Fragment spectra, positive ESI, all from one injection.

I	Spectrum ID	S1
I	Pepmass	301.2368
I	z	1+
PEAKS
55.0548 ... 19 <C4H7+> | 57.0704 ... 36 | 67.0547 ... 53 <C5H7+> | 69.0703 ... 24 <C5H9+> | 71.0495 ... 12
79.0545 ... 19 <C6H7+> | 81.0702 ... 81 <C6H9+> | 83.0858 ... 20 <C6H11+> | 85.0650 ... 34 <C5H9O+> | 93.0700 ... 38 <C7H9+>
95.0856 ... 66 <C7H11+> | 97.1013 ... 18 <C7H13+> | 107.0857 ... 40 <C8H11+ (C9H22O4 lost)> | 109.1014 ... 47 <C8H13+ (C9H20O4 lost)> | 113.0962 ... 10
117.0700 ... 11 <C9H9+ (C8H24O4 lost)> | 119.0856 ... 11 <C9H11+ (C8H22O4 lost)> | 121.1013 ... 44 <C9H13+ (C8H20O4 lost)> | 123.1170 ... 30 <C9H15+ (C8H18O4 lost)> | 127.1119 ... 14
131.0858 ... 17 <C10H11+ (C7H22O4 lost)> | 133.1014 ... 11 <C10H13+ (C7H20O4 lost)> | 135.0806 ... 13 | 135.1170 ... 25 <C10H15+ (C7H18O4 lost)> | 137.1326 ... 11 <C10H17+ (C7H16O4 lost)>
141.1276 ... 11 <C9H17O+ (C8H16O3 lost)> | 145.1015 ... 11 <C11H13+ (C6H20O4 lost)> | 149.0964 ... 20 | 149.1328 ... 14 <C11H17+ (C6H16O4 lost)> | 159.1171 ... 11 <C12H15+ (C5H18O4 lost)>
191.1798 ... 11 | 205.1956 ... 11 | 223.2060 ... 17 | 233.1903 ... 13 <C16H25O+ (CH8O3 lost)> | 251.2008 ... 35 <C16H27O2+ (CH6O2 lost)>
283.2270 ... 100 <C17H31O3+ (H2O lost)>
Call: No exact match. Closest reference: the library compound, O=C(O)CCCCCCCCCCC(=O)CCCCC(=O)O ([M+H]+ 315.2166), shifted by -13.9793 (+H2 -O). Ion C17H33O4+, neutral C17H32O4. The formula is firmer than the structure. RT 4.3 min.

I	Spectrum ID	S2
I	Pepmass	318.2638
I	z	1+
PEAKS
55.0548 ... 3 | 57.0704 ... 3 | 67.0546 ... 11 <C5H7+> | 69.0702 ... 5 <C5H9+> | 71.0495 ... 4
79.0545 ... 3 | 81.0701 ... 20 <C6H9+> | 83.0857 ... 6 <C6H11+> | 85.0650 ... 10 <C5H9O+> | 85.1013 ... 6 <C6H13+>
93.0700 ... 6 <C7H9+> | 95.0856 ... 20 <C7H11+> | 97.1013 ... 7 <C7H13+> | 107.0856 ... 7 <C8H11+> | 109.1013 ... 15 <C8H13+>
111.0805 ... 3 | 113.0962 ... 9 <C7H13O+> | 121.1013 ... 9 <C9H13+ (C8H23NO4 lost)> | 123.1169 ... 9 <C9H15+ (C8H21NO4 lost)> | 125.0962 ... 5 <C8H13O+ (C9H23NO3 lost)>
133.1013 ... 3 | 135.1170 ... 7 <C10H15+ (C7H21NO4 lost)> | 149.0962 ... 4 | 149.1327 ... 4 <C11H17+ (C6H19NO4 lost)> | 155.1069 ... 4
155.1432 ... 7 <C10H19O+ (C7H17NO3 lost)> | 163.1120 ... 4 | 181.1225 ... 3 | 195.1380 ... 3 | 205.1954 ... 4
215.1799 ... 4 | 223.2059 ... 8 <C15H27O+ (C2H9NO3 lost)> | 233.1903 ... 5 <C16H25O+ (CH11NO3 lost)> | 251.2007 ... 21 <C16H27O2+ (CH9NO2 lost)> | 283.2267 ... 100 <C17H31O3+ (H2O + NH3 lost)>
284.2300 ... 7
Call: Likely formula C17H32O4 ([M+NH4]+, ion C17H36NO4+). (p = 0.97). RT 4.3 min.

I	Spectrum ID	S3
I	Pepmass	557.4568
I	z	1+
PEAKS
55.0548 ... 11 <C4H7+> | 67.0546 ... 24 <C5H7+> | 69.0703 ... 18 <C5H9+> | 79.0545 ... 7 <C6H7+> | 81.0701 ... 36 <C6H9+>
83.0858 ... 13 <C6H11+> | 91.0544 ... 7 <C7H7+> | 93.0700 ... 15 <C7H9+> | 95.0856 ... 35 <C7H11+> | 97.1014 ... 11 <C7H13+>
105.0701 ... 22 <C8H9+> | 107.0856 ... 13 <C8H11+> | 109.1014 ... 20 <C8H13+> | 119.0857 ... 30 <C9H11+> | 121.1014 ... 12 <C9H13+>
123.1169 ... 12 <C9H15+> | 131.0857 ... 16 <C10H11+> | 133.1014 ... 15 <C10H13+> | 135.1169 ... 9 <C10H15+> | 137.1326 ... 8 <C10H17+>
145.1014 ... 15 <C11H13+> | 147.1171 ... 11 <C11H15+> | 149.1327 ... 7 <C11H17+> | 159.1171 ... 10 <C12H15+> | 161.1328 ... 16 <C12H17+>
173.1328 ... 10 <C13H17+> | 175.1484 ... 18 <C13H19+> | 187.1485 ... 11 <C14H19+> | 189.1641 ... 7 <C14H21+> | 197.1328 ... 7 <C15H17+>
201.1641 ... 9 <C15H21+> | 279.2331 ... 6 <C18H31O2+> | 317.2477 ... 7 <C21H33O2+> | 521.4356 ... 14 <C36H57O2+ (2 H2O lost)> | 539.4469 ... 12 <C36H59O3+ (H2O lost)>
557.4575 ... 100 <C36H61O4+ (precursor)>
Call: Composition C36H61O4+; not identified further. Class: Fatty Acyls. (p = 1.00). RT 4.4 min.

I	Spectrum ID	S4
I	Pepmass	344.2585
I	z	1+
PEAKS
55.0548 ... 5 <C4H7+> | 57.0704 ... 5 <C4H9+> | 67.0546 ... 16 <C5H7+> | 69.0702 ... 8 <C5H9+> | 71.0859 ... 6 <C5H11+>
79.0545 ... 9 <C6H7+> | 81.0701 ... 19 <C6H9+> | 83.0857 ... 7 <C6H11+> | 91.0543 ... 7 <C7H7+> | 93.0700 ... 15 <C7H9+>
95.0856 ... 15 <C7H11+> | 97.1013 ... 6 <C7H13+> | 99.0806 ... 4 <C6H11O+> | 105.0700 ... 8 <C8H9+> | 107.0856 ... 11 <C8H11+>
109.1013 ... 14 <C8H13+> | 117.0700 ... 5 <C9H9+> | 119.0856 ... 10 <C9H11+> | 121.1013 ... 10 <C9H13+> | 123.1170 ... 4 <C9H15+>
125.0961 ... 5 <C8H13O+> | 131.0856 ... 5 <C10H11+> | 133.1013 ... 8 <C10H13+> | 135.1169 ... 8 <C10H15+> | 139.1119 ... 5 <C9H15O+>
147.1169 ... 7 <C11H15+ (C11H19NO2 lost)> | 149.1328 ... 7 <C11H17+ (C11H17NO2 lost)> | 159.1171 ... 5 <C12H15+ (C10H19NO2 lost)> | 161.1327 ... 6 <C12H17+ (C10H17NO2 lost)> | 173.1174 ... 10
175.1481 ... 5 <C13H19+ (C9H15NO2 lost)> | 264.1958 ... 5 <C16H26NO2+ (C6H8 lost)> | 277.2158 ... 15 <C18H29O2+ (C4H5N lost)> | 303.2312 ... 7 <C20H31O2+ (C2H3N lost)> | 309.2433 ... 5
344.2591 ... 100 <C22H34NO2+ (precursor)>
Call: Composition C22H34NO2+; not identified further. (p = 0.96). RT 4.6 min.

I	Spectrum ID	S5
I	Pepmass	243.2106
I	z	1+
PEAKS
55.0547 ... 2 <C4H7+ (C14H20 lost)> | 57.0704 ... 3 <C4H9+ (C14H18 lost)> | 67.0546 ... 3 <C5H7+ (C13H20 lost)> | 69.0702 ... 3 <C5H9+ (C13H18 lost)> | 71.0859 ... 2 <C5H11+ (C13H16 lost)>
79.0544 ... 2 <C6H7+ (C12H20 lost)> | 81.0701 ... 11 <C6H9+ (C12H18 lost)> | 83.0857 ... 2 <C6H11+ (C12H16 lost)> | 91.0542 ... 2 <C7H7+ (C11H20 lost)> | 93.0700 ... 6 <C7H9+ (C11H18 lost)>
95.0856 ... 24 <C7H11+ (C11H16 lost)> | 97.1013 ... 3 <C7H13+ (C11H14 lost)> | 105.0700 ... 10 <C8H9+ (C10H18 lost)> | 107.0856 ... 8 <C8H11+ (C10H16 lost)> | 109.1013 ... 9 <C8H13+ (C10H14 lost)>
119.0857 ... 9 <C9H11+ (C9H16 lost)> | 121.1012 ... 7 <C9H13+ (C9H14 lost)> | 123.1169 ... 2 <C9H15+ (C9H12 lost)> | 131.0856 ... 5 <C10H11+ (C8H16 lost)> | 133.1013 ... 10 <C10H13+ (C8H14 lost)>
135.1169 ... 13 <C10H15+ (C8H12 lost)> | 145.1013 ... 10 <C11H13+ (C7H14 lost)> | 147.1170 ... 21 <C11H15+ (C7H12 lost)> | 149.1327 ... 11 <C11H17+ (C7H10 lost)> | 159.1171 ... 13 <C12H15+ (C6H12 lost)>
161.1327 ... 18 <C12H17+ (C6H10 lost)> | 162.1360 ... 1 | 163.1483 ... 3 <C12H19+ (C6H8 lost)> | 173.1327 ... 20 <C13H17+ (C5H10 lost)> | 174.1360 ... 1
175.1484 ... 2 <C13H19+ (C5H8 lost)> | 187.1483 ... 30 <C14H19+ (C4H8 lost)> | 188.1517 ... 2 | 201.1639 ... 8 <C15H21+ (C3H6 lost)> | 215.1797 ... 5 <C16H23+ (C2H4 lost)>
243.2109 ... 100 <C18H27+ (precursor)>
Call: Composition C18H27+; not identified further. (p = 1.00). RT 4.5 min.

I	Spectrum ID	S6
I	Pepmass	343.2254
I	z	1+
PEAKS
57.0704 ... 12 <C4H9+> | 67.0546 ... 30 <C5H7+> | 69.0703 ... 24 <C5H9+> | 71.0858 ... 32 <C5H11+> | 79.0545 ... 20 <C6H7+>
81.0701 ... 39 <C6H9+> | 83.0857 ... 19 <C6H11+> | 91.0543 ... 22 <C7H7+> | 93.0700 ... 29 <C7H9+> | 95.0857 ... 39 <C7H11+>
97.1014 ... 23 <C7H13+> | 99.0805 ... 28 <C6H11O+> | 105.0336 ... 79 <C7H5O+> | 105.0700 ... 16 <C8H9+> | 106.0500 ... 24
107.0856 ... 23 <C8H11+> | 109.1014 ... 21 <C8H13+> | 117.0701 ... 17 <C9H9+> | 119.0856 ... 23 <C9H11+> | 121.1013 ... 23 <C9H13+>
125.0962 ... 26 <C8H13O+> | 129.0699 ... 17 <C10H9+> | 131.0859 ... 20 <C10H11+> | 133.1012 ... 12 <C10H13+> | 135.0805 ... 14 <C9H11O+>
135.1170 ... 21 <C10H15+> | 143.0854 ... 12 <C11H11+> | 145.1014 ... 16 <C11H13+ (C9H19NaO3 lost)> | 151.1117 ... 15 <C10H15O+ (C10H17NaO2 lost)> | 161.1318 ... 13 <C12H17+ (C8H15NaO3 lost)>
163.0755 ... 100 <C10H11O2+ (C10H21NaO lost)> | 203.1277 ... 20 | 277.2157 ... 25 | 324.1985 ... 23 | 325.2132 ... 27 <C20H30NaO2+ (H2O lost)>
343.2244 ... 83 <C20H32NaO3+ (precursor)>
Call: Composition C20H32NaO3+; not identified further. (p = 1.00). RT 4.5 min.

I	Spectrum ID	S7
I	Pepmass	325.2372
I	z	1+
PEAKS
55.0548 ... 4 <C4H7+> | 57.0704 ... 38 <C4H9+> | 67.0546 ... 23 <C5H7+> | 69.0702 ... 9 <C5H9+> | 71.0859 ... 44 <C5H11+>
79.0545 ... 9 <C6H7+> | 81.0701 ... 31 <C6H9+> | 83.0857 ... 5 <C6H11+> | 93.0700 ... 13 <C7H9+> | 95.0493 ... 5
95.0856 ... 13 <C7H11+> | 97.1014 ... 4 <C7H13+> | 107.0856 ... 13 <C8H11+> | 109.1013 ... 13 <C8H13+> | 121.1014 ... 8 <C9H13+>
123.1169 ... 14 <C9H15+> | 125.0964 ... 5 | 135.0807 ... 9 <C9H11O+ (C10H22O3 lost)> | 135.1170 ... 4 <C10H15+ (C9H18O4 lost)> | 137.0963 ... 4
139.1119 ... 4 | 141.1275 ... 34 <C9H17O+ (C10H16O3 lost)> | 145.1014 ... 4 <C11H13+ (C8H20O4 lost)> | 147.1170 ... 4 <C11H15+ (C8H18O4 lost)> | 149.0964 ... 4 <C10H13O+ (C9H20O3 lost)>
153.0912 ... 100 <C9H13O2+ (C10H20O2 lost)> | 154.0945 ... 5 | 159.1170 ... 5 <C12H15+ (C7H18O4 lost)> | 171.1017 ... 4 | 181.0684 ... 15
185.1177 ... 7 | 247.2060 ... 4 | 265.2164 ... 14 <C17H29O2+ (C2H4O2 lost)> | 275.2008 ... 5 | 293.2113 ... 15
307.1726 ... 6
Call: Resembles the [M+H-2H2O]+ spectrum of 8-hydroxy-8-(3-octyloxiran-2-yl)octanoic acid (CCCCCCCCC1OC1C(O)CCCCCCC(=O)O, m/z 279.2319); the precursor differs by +CH2O2. That gives C19H33O4+. The formula is firmer than the structure. RT 4.6 min.

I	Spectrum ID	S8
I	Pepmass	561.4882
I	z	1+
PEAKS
55.0547 ... 7 <C4H7+> | 57.0704 ... 9 <C4H9+> | 67.0546 ... 26 <C5H7+> | 69.0703 ... 20 <C5H9+> | 71.0859 ... 4 <C5H11+>
79.0544 ... 4 <C6H7+> | 81.0701 ... 43 <C6H9+> | 83.0858 ... 14 <C6H11+> | 93.0701 ... 9 <C7H9+> | 95.0856 ... 44 <C7H11+>
97.1013 ... 12 <C7H13+> | 101.0710 ... 8 | 105.0701 ... 4 <C8H9+> | 107.0857 ... 8 <C8H11+> | 109.1013 ... 27 <C8H13+>
111.1168 ... 5 <C8H15+> | 119.0855 ... 7 <C9H11+> | 121.1014 ... 11 <C9H13+> | 123.1169 ... 16 <C9H15+> | 131.0858 ... 6 <C10H11+>
133.1014 ... 6 <C10H13+> | 135.1172 ... 9 <C10H15+> | 137.1326 ... 8 <C10H17+> | 145.1011 ... 5 <C11H13+> | 149.1331 ... 5 <C11H17+>
151.1483 ... 7 <C11H19+> | 159.1170 ... 4 <C12H15+> | 173.1327 ... 6 <C13H17+> | 293.2474 ... 7 <C19H33O2+> | 307.2631 ... 10 <C20H35O2+>
321.2790 ... 6 <C21H37O2+> | 391.3583 ... 5 <C26H47O2+ (C10H18O2 lost)> | 405.3748 ... 6 <C27H49O2+ (C9H16O2 lost)> | 463.3790 ... 5 <C29H51O4+ (C7H14 lost)> | 543.4773 ... 11 <C36H63O3+ (H2O lost)>
561.4890 ... 100 <C36H65O4+ (precursor)>
Call: Composition C36H65O4+; not identified further. (p = 1.00). RT 4.6 min.

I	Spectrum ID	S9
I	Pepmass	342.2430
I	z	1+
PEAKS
55.0548 ... 9 <C4H7+> | 62.0605 ... 7 <C2H8NO+> | 67.0547 ... 25 <C5H7+> | 69.0703 ... 18 <C5H9+> | 71.0859 ... 7 <C5H11+>
79.0545 ... 20 <C6H7+> | 81.0702 ... 31 <C6H9+> | 83.0857 ... 10 <C6H11+> | 91.0544 ... 15 <C7H7+> | 93.0701 ... 28 <C7H9+>
95.0493 ... 11 <C6H7O+> | 95.0857 ... 30 <C7H11+> | 97.1013 ... 9 <C7H13+> | 99.0806 ... 7 <C6H11O+> | 105.0701 ... 20 <C8H9+>
107.0857 ... 23 <C8H11+> | 109.1014 ... 55 <C8H13+> | 117.0699 ... 12 <C9H9+> | 119.0858 ... 19 <C9H11+> | 121.1014 ... 21 <C9H13+>
125.0962 ... 9 <C8H13O+> | 129.0698 ... 7 <C10H9+> | 131.0860 ... 15 <C10H11+> | 133.1014 ... 18 <C10H13+> | 135.0805 ... 9 <C9H11O+>
135.1171 ... 11 <C10H15+> | 137.0965 ... 13 <C9H13O+> | 143.0858 ... 7 <C11H11+ (C11H21NO2 lost)> | 145.1014 ... 13 <C11H13+ (C11H19NO2 lost)> | 147.1172 ... 12 <C11H15+ (C11H17NO2 lost)>
157.1018 ... 9 <C12H13+ (C10H19NO2 lost)> | 159.1171 ... 13 <C12H15+ (C10H17NO2 lost)> | 173.1328 ... 9 <C13H17+ (C9H15NO2 lost)> | 247.2065 ... 8 <C17H27O+ (C5H5NO lost)> | 275.2008 ... 13 <C18H27O2+ (C4H5N lost)>
342.2436 ... 100 <C22H32NO2+ (precursor)>
Call: Best ion formula, uncertain: C22H32NO2+. (p = 0.83). RT 4.3 min.

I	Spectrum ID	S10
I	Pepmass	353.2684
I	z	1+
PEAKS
55.0547 ... 6 <C4H7+> | 57.0704 ... 8 <C4H9+> | 67.0546 ... 22 <C5H7+> | 69.0703 ... 10 <C5H9+> | 71.0495 ... 7 <C4H7O+>
79.0545 ... 13 <C6H7+> | 81.0701 ... 28 <C6H9+> | 83.0857 ... 7 <C6H11+> | 91.0543 ... 10 <C7H7+> | 93.0700 ... 28 <C7H9+>
95.0856 ... 29 <C7H11+> | 97.0650 ... 7 | 97.1013 ... 7 <C7H13+> | 99.0438 ... 7 | 101.0598 ... 18
105.0699 ... 15 <C8H9+> | 107.0856 ... 19 <C8H11+> | 109.1012 ... 13 <C8H13+> | 111.0440 ... 10 | 117.0699 ... 6 <C9H9+>
119.0856 ... 14 <C9H11+> | 121.1012 ... 24 <C9H13+> | 123.0807 ... 6 | 129.0546 ... 19 | 131.0858 ... 12 <C10H11+>
133.1012 ... 11 <C10H13+> | 135.1169 ... 12 <C10H15+> | 145.1015 ... 8 <C11H13+> | 147.1171 ... 7 <C11H15+> | 159.1170 ... 6 <C12H15+ (C9H22O4 lost)>
175.1483 ... 6 <C13H19+ (C8H18O4 lost)> | 177.1642 ... 10 <C13H21+ (C8H16O4 lost)> | 285.2206 ... 6 | 303.2314 ... 7 | 335.2559 ... 9
353.2656 ... 100 <C21H37O4+ (precursor)>
Call: Level 3: C21H36O4 | [M+H]+ | MG 18:3 or isomer. The chain is known only by its carbons and double bonds. Belongs to monoacylglycerol. RT 4.7 min.

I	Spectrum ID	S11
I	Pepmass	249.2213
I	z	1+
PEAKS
55.0547 ... 10 <C4H7+ (C13H22O lost)> | 57.0704 ... 6 <C4H9+ (C13H20O lost)> | 67.0546 ... 77 <C5H7+ (C12H22O lost)> | 69.0702 ... 18 <C5H9+ (C12H20O lost)> | 71.0859 ... 5 <C5H11+ (C12H18O lost)>
79.0545 ... 30 <C6H7+ (C11H22O lost)> | 81.0336 ... 5 <C5H5O+ (C12H24 lost)> | 81.0701 ... 100 <C6H9+ (C11H20O lost)> | 83.0857 ... 10 <C6H11+ (C11H18O lost)> | 85.0650 ... 5 <C5H9O+ (C12H20 lost)>
91.0543 ... 17 <C7H7+ (C10H22O lost)> | 93.0700 ... 36 <C7H9+ (C10H20O lost)> | 95.0494 ... 6 <C6H7O+ (C11H22 lost)> | 95.0856 ... 93 <C7H11+ (C10H18O lost)> | 97.0649 ... 6 <C6H9O+ (C11H20 lost)>
97.1013 ... 6 <C7H13+ (C10H16O lost)> | 105.0699 ... 15 <C8H9+ (C9H20O lost)> | 107.0857 ... 19 <C8H11+ (C9H18O lost)> | 109.1013 ... 35 <C8H13+ (C9H16O lost)> | 119.0857 ... 18 <C9H11+ (C8H18O lost)>
121.1013 ... 17 <C9H13+ (C8H16O lost)> | 123.1169 ... 19 <C9H15+ (C8H14O lost)> | 133.1013 ... 23 <C10H13+ (C7H16O lost)> | 135.1170 ... 13 <C10H15+ (C7H14O lost)> | 137.1326 ... 17 <C10H17+ (C7H12O lost)>
147.1170 ... 14 <C11H15+ (C6H14O lost)> | 149.1327 ... 18 <C11H17+ (C6H12O lost)> | 151.1117 ... 9 <C10H15O+ (C7H14 lost)> | 161.1326 ... 22 <C12H17+ (C5H12O lost)> | 163.1479 ... 5 <C12H19+ (C5H10O lost)>
175.1485 ... 13 <C13H19+ (C4H10O lost)> | 185.0487 ... 9 | 203.0588 ... 9 | 227.0953 ... 7 | 231.2109 ... 20 <C17H27+ (H2O lost)>
249.2215 ... 39 <C17H29O+ (precursor)>
Call: Composition C17H29O+; not identified further. (p = 1.00). RT 4.6 min.

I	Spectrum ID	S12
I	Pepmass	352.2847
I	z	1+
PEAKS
55.0549 ... 1 | 57.0704 ... 3 <C4H9+> | 67.0547 ... 3 <C5H7+> | 69.0702 ... 4 <C5H9+> | 71.0859 ... 2 <C5H11+>
79.0545 ... 2 <C6H7+> | 81.0701 ... 6 <C6H9+> | 83.0858 ... 1 <C6H11+> | 85.1013 ... 4 <C6H13+> | 93.0700 ... 3 <C7H9+>
95.0857 ... 6 <C7H11+> | 97.1013 ... 1 | 105.0702 ... 1 <C8H9+> | 107.0858 ... 4 <C8H11+> | 109.1014 ... 4 <C8H13+>
113.0965 ... 3 <C7H13O+> | 119.0856 ... 2 <C9H11+> | 121.1013 ... 5 <C9H13+> | 123.0806 ... 2 <C8H11O+> | 123.1169 ... 2 <C9H15+>
131.0860 ... 1 | 133.1014 ... 2 <C10H13+> | 135.1169 ... 2 <C10H15+> | 151.1119 ... 1 | 152.1072 ... 2 <C9H14NO+>
179.1431 ... 1 | 222.1857 ... 24 <C14H24NO+ (C7H14O2 lost)> | 223.1895 ... 2 | 275.2365 ... 1 <C19H31O+ (C2H7NO2 lost)> | 303.2316 ... 9 <C20H31O2+ (CH7NO lost)>
305.2453 ... 2 | 306.2795 ... 2 <C20H36NO+ (CH2O2 lost)> | 321.2422 ... 2 <C20H33O3+ (CH5N lost)> | 334.2744 ... 34 <C21H36NO2+ (H2O lost)> | 335.2545 ... 9
352.2856 ... 100 <C21H38NO3+ (precursor)>
Call: Likely formula C21H37NO3 ([M+H]+, ion C21H38NO3+). (p = 0.84). RT 4.3 min.

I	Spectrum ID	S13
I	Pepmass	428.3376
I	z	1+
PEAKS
56.0501 ... 3 | 57.0704 ... 8 <C4H9+> | 67.0547 ... 5 <C5H7+> | 69.0703 ... 5 <C5H9+> | 71.0858 ... 3 <C5H11+>
74.0240 ... 3 <C2H4NO2+> | 74.0604 ... 3 | 81.0701 ... 9 <C6H9+> | 83.0858 ... 3 <C6H11+> | 85.0649 ... 4
86.0966 ... 100 <C5H12N+> | 93.0701 ... 3 <C7H9+> | 95.0856 ... 10 <C7H11+> | 97.1015 ... 3 <C7H13+> | 107.0858 ... 4 <C8H11+>
109.1013 ... 7 <C8H13+> | 113.0962 ... 2 <C7H13O+> | 120.0813 ... 2 | 121.1015 ... 5 <C9H13+> | 123.1170 ... 5
125.0961 ... 3 <C8H13O+> | 132.1021 ... 40 <C6H14NO2+> | 135.1169 ... 4 <C10H15+> | 147.1171 ... 3 | 149.1328 ... 3 <C11H17+>
155.1435 ... 5 | 166.0535 ... 5 | 279.2314 ... 4 <C18H31O2+ (C6H15NO3 lost)> | 349.1478 ... 3 | 364.2837 ... 3
364.3228 ... 19 <C23H42NO2+ (CH2O2 + H2O lost)> | 365.3253 ... 3 | 367.1580 ... 3 | 382.3330 ... 3 <C23H44NO3+ (CH2O2 lost)> | 392.3179 ... 3
410.3270 ... 4 <C24H44NO4+ (H2O lost)>
Call: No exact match. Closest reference: 3-hydroxyhexadecanoyl leucine, CCCCCCCCCCCCCC(O)CC(=O)NC(CC(C)C)C(=O)O ([M+H]+ 386.3265), shifted by +42.0106 (+C2H2O). So [M+H]+ of C24H45NO5. The link is tentative. RT 4.5 min.

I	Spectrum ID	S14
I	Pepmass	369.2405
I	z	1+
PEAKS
57.0703 ... 5 <C4H9+> | 67.0546 ... 8 <C5H7+> | 69.0702 ... 7 <C5H9+> | 81.0701 ... 14 <C6H9+> | 91.0543 ... 7 <C7H7+>
93.0700 ... 10 <C7H9+> | 95.0856 ... 19 <C7H11+> | 105.0702 ... 8 <C8H9+> | 107.0855 ... 11 <C8H11+> | 109.0652 ... 6 <C7H9O+>
109.1014 ... 13 <C8H13+> | 111.0805 ... 5 <C7H11O+> | 117.0698 ... 5 <C9H9+> | 119.0856 ... 13 <C9H11+> | 121.1012 ... 10 <C9H13+>
123.1173 ... 6 <C9H15+> | 131.0858 ... 8 <C10H11+> | 133.1014 ... 10 <C10H13+> | 135.0806 ... 6 <C9H11O+> | 135.1169 ... 7 <C10H15+>
137.0602 ... 9 <C8H9O2+> | 143.0858 ... 5 <C11H11+> | 145.1010 ... 8 <C11H13+> | 147.1171 ... 5 <C11H15+> | 149.1324 ... 4 <C11H17+>
157.1016 ... 6 <C12H13+> | 159.1172 ... 6 <C12H15+> | 161.0963 ... 6 <C11H13O+> | 161.1328 ... 5 <C12H17+> | 171.1161 ... 5 <C13H15+ (C9H19NaO3 lost)>
187.1479 ... 5 <C14H19+ (C8H15NaO3 lost)> | 191.1432 ... 6 <C13H19O+ (C9H15NaO2 lost)> | 219.1387 ... 5 <C14H19O2+ (C8H15NaO lost)> | 319.2251 ... 4 | 351.2292 ... 38 <C22H32NaO2+ (H2O lost)>
369.2405 ... 100 <C22H34NaO3+ (precursor)>
Call: Likely formula C22H34O3 ([M+Na]+, ion C22H34NaO3+). (p = 0.88). RT 4.7 min.

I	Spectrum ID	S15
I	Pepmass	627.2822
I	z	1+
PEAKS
81.0702 ... 3 | 95.0857 ... 2 | 109.1012 ... 3 | 407.2212 ... 2 | 421.2399 ... 7
433.2408 ... 2 | 451.2101 ... 14 <C27H31O6+ (C8H8N4O lost)> | 460.2267 ... 4 | 465.2295 ... 23 <C29H29N4O2+ (C6H10O5 lost)> | 466.2335 ... 9
473.2373 ... 3 | 477.2253 ... 11 <C29H33O6+ (C6H6N4O lost)> | 491.2429 ... 3 | 492.2519 ... 6 | 494.2702 ... 3
495.2758 ... 7 | 505.2621 ... 2 | 515.2455 ... 4 | 531.2391 ... 5 | 533.2550 ... 33
534.2606 ... 5 | 536.2420 ... 34 | 537.2465 ... 8 | 538.1754 ... 2 | 538.2576 ... 47
539.2653 ... 100 <C32H35N4O4+ (C3H4O3 lost)> | 540.2686 ... 18 | 549.2485 ... 4 <C33H33N4O4+ (C2H6O3 lost)> | 565.2821 ... 14 <C34H37N4O4+ (CH2O3 lost)> | 566.2867 ... 3
583.2891 ... 6 <C34H39N4O5+ (CO2 lost)> | 591.2610 ... 15 <C35H35N4O5+ (2 H2O lost)> | 592.2746 ... 2 | 609.2715 ... 79 <C35H37N4O6+ (H2O lost)> | 610.2749 ... 13
627.2820 ... 90 <C35H39N4O7+ (precursor)>
Call: Likely formula C35H38N4O7 ([M+H]+, ion C35H39N4O7+). Class: Tetrapyrroles and derivatives. (p = 0.92). RT 4.5 min.

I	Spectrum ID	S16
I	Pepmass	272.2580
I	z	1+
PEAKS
55.0548 ... 22 <C4H7+> | 57.0704 ... 47 <C4H9+> | 62.0605 ... 11 | 67.0546 ... 14 <C5H7+> | 69.0703 ... 68 <C5H9+>
71.0859 ... 31 <C5H11+> | 72.0447 ... 15 | 81.0701 ... 38 <C6H9+ (C10H25NO2 lost)> | 83.0857 ... 77 <C6H11+ (C10H23NO2 lost)> | 85.1013 ... 15 <C6H13+ (C10H21NO2 lost)>
86.0602 ... 11 | 93.0700 ... 15 <C7H9+ (C9H25NO2 lost)> | 95.0856 ... 35 <C7H11+ (C9H23NO2 lost)> | 97.0649 ... 18 <C6H9O+ (C10H25NO lost)> | 97.1013 ... 58 <C7H13+ (C9H21NO2 lost)>
100.0758 ... 20 <C5H10NO+ (C11H24O lost)> | 107.0856 ... 17 <C8H11+ (C8H23NO2 lost)> | 109.1013 ... 21 <C8H13+ (C8H21NO2 lost)> | 111.0806 ... 17 <C7H11O+ (C9H23NO lost)> | 111.1169 ... 26 <C8H15+ (C8H19NO2 lost)>
114.0914 ... 18 <C6H12NO+ (C10H22O lost)> | 121.1013 ... 25 <C9H13+ (C7H21NO2 lost)> | 123.1169 ... 16 <C9H15+ (C7H19NO2 lost)> | 125.0964 ... 12 <C8H13O+ (C8H21NO lost)> | 128.1070 ... 10 <C7H14NO+ (C9H20O lost)>
135.1170 ... 37 <C10H15+ (C6H19NO2 lost)> | 137.1327 ... 11 <C10H17+ (C6H17NO2 lost)> | 139.1117 ... 10 <C9H15O+ (C7H19NO lost)> | 149.1327 ... 24 <C11H17+ (C5H17NO2 lost)> | 163.1482 ... 15
219.2110 ... 38 <C16H27+ (2 H2O + NH3 lost)> | 237.2216 ... 39 <C16H29O+ (H2O + NH3 lost)> | 244.2634 ... 15 | 254.2480 ... 100 <C16H32NO+ (H2O lost)> | 255.2528 ... 8
272.2583 ... 34 <C16H34NO2+ (precursor)>
Call: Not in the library, but it fragments like 16-hydroxypalmitic acid (O=C(O)CCCCCCCCCCCCCCCO) offset by -0.9840 = +HN -O. Formula C16H33NO2, [M+H]+. Suggests O replaced by NH (such as acid to amide). Treat the relationship as a lead only. RT 4.6 min.

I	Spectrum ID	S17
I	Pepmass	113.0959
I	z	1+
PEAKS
55.0548 ... 9 <C4H7+ (C3H6O lost)> | 57.0340 ... 2 | 59.0608 ... 2 | 67.0546 ... 7 <C5H7+ (C2H6O lost)> | 68.0498 ... 2
69.0341 ... 1 | 69.0450 ... 1 | 69.0703 ... 3 <C5H9+ (C2H4O lost)> | 70.0292 ... 3 | 70.0655 ... 1
71.0495 ... 6 <C4H7O+ (C3H6 lost)> | 72.0812 ... 3 | 72.9374 ... 13 | 74.0968 ... 1 | 79.0546 ... 4 <C6H7+ (CH6O lost)>
83.0606 ... 2 | 85.0649 ... 1 | 89.0021 ... 12 | 90.0008 ... 7 | 90.9478 ... 5
91.0007 ... 1 | 93.0694 ... 1 | 95.0496 ... 1 | 95.0857 ... 54 <C7H11+ (H2O lost)> | 96.0082 ... 1
96.0809 ... 7 | 96.0889 ... 2 | 97.0649 ... 2 | 98.0075 ... 7 | 99.0065 ... 4
100.0057 ... 1 | 103.0390 ... 1 | 108.9584 ... 2 | 113.0962 ... 100 <C7H13O+ (precursor)>
Call: Likely formula C7H12O ([M+H]+, ion C7H13O+). Class: Organooxygen compounds. (p = 0.92). RT 4.5 min.
Structure candidates for C7H12O [M+H]+, most likely first: 2-methylcyclohexanone, CC1CCCCC1=O 11%; 5-Methyl-5-hexen-2-one, C=C(C)CCC(C)=O 11%; 5-Hepten-2-one, CC=CCCC(C)=O 10%; Cycloheptanone, O=C1CCCCCC1 5%; 3-methylcyclohexanone, CC1CCCC(=O)C1 5%; none of these 58%

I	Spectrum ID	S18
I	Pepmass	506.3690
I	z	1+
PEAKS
57.0705 ... 2 | 69.0703 ... 2 | 74.0605 ... 1 | 81.0338 ... 2 | 81.0701 ... 3
83.0606 ... 2 | 83.0858 ... 2 | 84.0446 ... 100 <C4H6NO+> | 85.0481 ... 1 | 92.0706 ... 2
93.0702 ... 1 | 95.0857 ... 4 <C7H11+> | 96.0445 ... 29 <C5H6NO+> | 97.0284 ... 2 | 98.0602 ... 3
99.0441 ... 3 | 109.0286 ... 3 | 109.1014 ... 3 | 121.0109 ... 2 | 123.1169 ... 2
126.0552 ... 62 <C6H8NO2+> | 127.0389 ... 2 | 127.0588 ... 2 | 144.0658 ... 74 <C6H10NO3+> | 145.0697 ... 2
162.0764 ... 4 | 270.2786 ... 2 | 336.2899 ... 29 | 337.2934 ... 3 | 348.2904 ... 16
349.2940 ... 2 | 378.3009 ... 1 | 396.3116 ... 15 <C23H42NO4+ (C3H10O4 lost)> | 397.3152 ... 2 | 414.3222 ... 34 <C23H44NO5+ (C3H8O3 lost)>
415.3251 ... 4
Call: Likely formula C26H51NO8 ([M+H]+, ion C26H52NO8+). Class: Organooxygen compounds. (p = 0.90). RT 4.3 min.

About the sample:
Source given for the study: environmental samples
Instrument: Q Exactive
Preparation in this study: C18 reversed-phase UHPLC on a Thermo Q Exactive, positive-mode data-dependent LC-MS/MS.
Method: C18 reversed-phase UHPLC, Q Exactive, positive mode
Dataset: EMP 500 Metabolomics
